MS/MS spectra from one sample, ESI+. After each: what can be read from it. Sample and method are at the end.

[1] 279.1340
279.135 (100%) <C14H19N2O4+ (precursor)>
262.108 (4%) <C14H16NO4+>
261.124 (21%) <C14H17N2O3+>
261.089 (4%)
235.145 (3%) <C13H19N2O2+>
234.112 (3%) <C13H16NO3+>
233.131 (5%)
147.092 (17%) <C9H11N2+>
136.076 (12%) <C8H10NO+>
116.071 (10%) <C5H10NO2+>
Composition C14H19N2O4+; not identified further. Class: Carboxylic acids and derivatives. Confidence 0.99. It comes off at 132 s.

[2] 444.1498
427.125 (35%)
409.113 (100%) <C19H21O10+>
391.141 (39%)
391.103 (85%) <C19H19O9+>
381.119 (40%) <C18H21O9+>
373.088 (37%)
363.108 (72%) <C18H19O8+>
345.098 (58%) <C18H17O7+>
317.103 (40%) <C17H17O6+>
299.092 (30%) <C17H15O5+>
Likely formula C19H22O11 ([M+NH4]+, ion C19H26NO11+). Confidence 0.98. It comes off at 133 s.

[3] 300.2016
283.175 (46%) <C12H27O7+>
239.149 (4%) <C10H23O6+>
195.123 (4%)
177.112 (17%)
164.070 (4%)
133.086 (62%) <C6H13O3+>
89.060 (100%) <C4H9O2+>
87.044 (4%) <C4H7O2+>
C12H26O7, seen as [M+NH4]+; assigned to Hexaethylene glycol, OCCOCCOCCOCCOCCOCCO. Class: Organooxygen compounds. Confidence 0.95. It comes off at 135 s.
Possible structures for C12H26O7 [M+NH4]+ (probability): 0.95 Hexaethylene glycol, OCCOCCOCCOCCOCCOCCO; 0.05 not listed

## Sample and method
Source given for the study: environmental samples
MS platform: Q Exactive
Study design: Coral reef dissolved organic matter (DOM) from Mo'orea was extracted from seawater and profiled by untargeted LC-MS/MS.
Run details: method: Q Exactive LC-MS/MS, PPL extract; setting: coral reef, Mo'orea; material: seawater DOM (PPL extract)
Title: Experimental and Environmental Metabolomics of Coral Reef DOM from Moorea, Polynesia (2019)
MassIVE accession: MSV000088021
